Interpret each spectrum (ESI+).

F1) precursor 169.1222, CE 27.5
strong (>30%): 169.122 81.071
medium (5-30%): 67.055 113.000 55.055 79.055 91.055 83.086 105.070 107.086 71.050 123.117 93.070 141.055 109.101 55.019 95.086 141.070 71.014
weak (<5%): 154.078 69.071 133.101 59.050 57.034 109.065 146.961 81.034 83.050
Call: The ion is C10H17O2+.
Fragment ions: m/z 55.019 C3H3O+ | m/z 55.055 C4H7+ | m/z 57.034 C3H5O+ | m/z 59.050 C3H7O+ | m/z 67.055 C5H7+ | m/z 69.071 C5H9+ | m/z 71.014 C3H3O2+ (C7H14 lost) | m/z 71.050 C4H7O+ (C6H10O lost) | m/z 79.055 C6H7+ (C4H10O2 lost) | m/z 81.034 C5H5O+ (C5H12O lost) | m/z 81.071 C6H9+ (C4H8O2 lost) | m/z 83.050 C5H7O+ (C5H10O lost) | m/z 83.086 C6H11+ (C4H6O2 lost) | m/z 91.055 C7H7+ (C3H10O2 lost) | m/z 93.070 C7H9+ (C3H8O2 lost) | m/z 95.086 C7H11+ (C3H6O2 lost) | m/z 105.070 C8H9+ (C2H8O2 lost) | m/z 107.086 C8H11+ (C2H6O2 lost) | m/z 109.065 C7H9O+ (C3H8O lost) | m/z 109.101 C8H13+ (C2H4O2 lost) | m/z 123.117 C9H15+ (CH2O2 lost) | m/z 133.101 C10H13+ (2 H2O lost) | m/z 169.122 precursor

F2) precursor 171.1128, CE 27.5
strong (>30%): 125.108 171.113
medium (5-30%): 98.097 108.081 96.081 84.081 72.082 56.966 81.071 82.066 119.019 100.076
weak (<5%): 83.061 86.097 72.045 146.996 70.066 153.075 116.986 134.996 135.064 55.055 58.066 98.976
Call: The ion is C8H15N2O2+. Class: Carboxylic acids and derivatives.
Fragment ions: m/z 70.066 C4H8N+ | m/z 72.045 C3H6NO+ (C5H9NO lost) | m/z 72.082 C4H10N+ (C4H5NO2 lost) | m/z 81.071 C6H9+ (C2H6N2O2 lost) | m/z 82.066 C5H8N+ (C3H7NO2 lost) | m/z 83.061 C4H7N2+ (C4H8O2 lost) | m/z 84.081 C5H10N+ (C3H5NO2 lost) | m/z 86.097 C5H12N+ (C3H3NO2 lost) | m/z 96.081 C6H10N+ (C2H5NO2 lost) | m/z 98.097 C6H12N+ (C2H3NO2 lost) | m/z 100.076 C5H10NO+ (C3H5NO lost) | m/z 108.081 C7H10N+ (CH5NO2 lost) | m/z 125.108 C7H13N2+ (CH2O2 lost) | m/z 171.113 precursor

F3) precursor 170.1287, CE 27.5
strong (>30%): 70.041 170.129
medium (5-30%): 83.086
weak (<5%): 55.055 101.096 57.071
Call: C8H16N3O+; most likely C8H15N3O as [M+H]+. No structure assigned.
Fragment ions: m/z 55.055 C4H7+ | m/z 83.086 C6H11+ (C2H5N3O lost) | m/z 170.129 precursor
Possible structures for C8H15N3O [M+H]+ (probability): 3,3-dimethyl-4-(1,2,4-triazol-1-yl)butan-2-ol, CC(O)C(C)(C)Cn1cncn1 32% | 3,3-dimethyl-1-(1,2,4-triazol-1-yl)butan-2-ol, CC(C)(C)C(O)Cn1cncn1 7% | 3,3-dimethyl-2-(1,2,4-triazol-1-yl)butan-1-ol, CC(C)(C)C(CO)n1cncn1 4% | none of these 57%

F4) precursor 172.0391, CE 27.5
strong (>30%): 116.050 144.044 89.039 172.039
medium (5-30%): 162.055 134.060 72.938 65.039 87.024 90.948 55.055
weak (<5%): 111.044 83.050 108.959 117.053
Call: The ion is C10H6NO2+.
Fragment ions: m/z 89.039 C7H5+ (C3HNO2 lost) | m/z 116.050 C8H6N+ (C2O2 lost) | m/z 144.044 C9H6NO+ (CO lost) | m/z 172.039 precursor

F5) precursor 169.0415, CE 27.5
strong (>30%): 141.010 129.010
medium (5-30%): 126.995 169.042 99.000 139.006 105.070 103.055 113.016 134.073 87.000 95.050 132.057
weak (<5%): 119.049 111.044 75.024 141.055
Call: The ion is C9H10ClO+.
Fragment ions: m/z 87.000 C4H4Cl+ (C5H6O lost) | m/z 95.050 C6H7O+ (C3H3Cl lost) | m/z 99.000 C5H4Cl+ (C4H6O lost) | m/z 103.055 C8H7+ (CH3ClO lost) | m/z 105.070 C8H9+ (CHClO lost) | m/z 113.016 C6H6Cl+ (C3H4O lost) | m/z 119.049 C8H7O+ (CH3Cl lost) | m/z 126.995 C6H4ClO+ (C3H6 lost) | m/z 129.010 C6H6ClO+ (C3H4 lost) | m/z 141.010 C7H6ClO+ (C2H4 lost) | m/z 169.042 precursor

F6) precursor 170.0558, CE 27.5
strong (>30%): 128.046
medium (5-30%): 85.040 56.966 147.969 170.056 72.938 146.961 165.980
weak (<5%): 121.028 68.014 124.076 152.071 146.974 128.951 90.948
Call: C6H8N3O3+; most likely C6H7N3O3 as [M+H]+. No structure assigned.
Fragment ions: m/z 68.014 C3H2NO+ | m/z 85.040 C3H5N2O+ (C3H3NO2 lost) | m/z 128.046 C4H6N3O2+ (C2H2O lost) | m/z 170.056 precursor
Possible structures for C6H7N3O3 [M+H]+ (probability): N-(2,4-dioxo-1H-pyrimidin-6-yl)acetamide, CC(=O)Nc1cc(=O)[nH]c(=O)[nH]1 18% | none of these 82%

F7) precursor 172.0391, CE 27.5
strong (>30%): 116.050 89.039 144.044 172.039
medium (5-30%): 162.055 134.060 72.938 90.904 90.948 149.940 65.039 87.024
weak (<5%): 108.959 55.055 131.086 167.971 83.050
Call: The ion is C10H6NO2+.
Fragment ions: m/z 89.039 C7H5+ (C3HNO2 lost) | m/z 116.050 C8H6N+ (C2O2 lost) | m/z 144.044 C9H6NO+ (CO lost) | m/z 172.039 precursor

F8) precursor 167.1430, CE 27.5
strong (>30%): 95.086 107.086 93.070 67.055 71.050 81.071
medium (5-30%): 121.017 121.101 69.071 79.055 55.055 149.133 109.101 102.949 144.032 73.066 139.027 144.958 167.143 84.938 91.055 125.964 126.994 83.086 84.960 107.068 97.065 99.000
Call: C11H19O+; most likely C11H18O as [M+H]+. No structure assigned.
Fragment ions: m/z 55.055 C4H7+ | m/z 67.055 C5H7+ | m/z 69.071 C5H9+ (C6H10O lost) | m/z 71.050 C4H7O+ (C7H12 lost) | m/z 73.066 C4H9O+ (C7H10 lost) | m/z 79.055 C6H7+ (C5H12O lost) | m/z 81.071 C6H9+ (C5H10O lost) | m/z 83.086 C6H11+ (C5H8O lost) | m/z 91.055 C7H7+ (C4H12O lost) | m/z 93.070 C7H9+ (C4H10O lost) | m/z 95.086 C7H11+ (C4H8O lost) | m/z 97.065 C6H9O+ (C5H10 lost) | m/z 107.086 C8H11+ (C3H8O lost) | m/z 109.101 C8H13+ (C3H6O lost) | m/z 121.101 C9H13+ (C2H6O lost) | m/z 149.133 C11H17+ (H2O lost) | m/z 167.143 precursor
Possible structures for C11H18O [M+H]+ (probability): 2-(4-methylcyclohex-3-en-1-yl)but-3-en-2-ol, C=CC(C)(O)C1CC=C(C)CC1 25% | Nopol, CC1(C)C2CC=C(CCO)C1C2 5% | none of these 70%

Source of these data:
Study organism: Cucurbita moschata
Acquired on: Q Exactive
Title: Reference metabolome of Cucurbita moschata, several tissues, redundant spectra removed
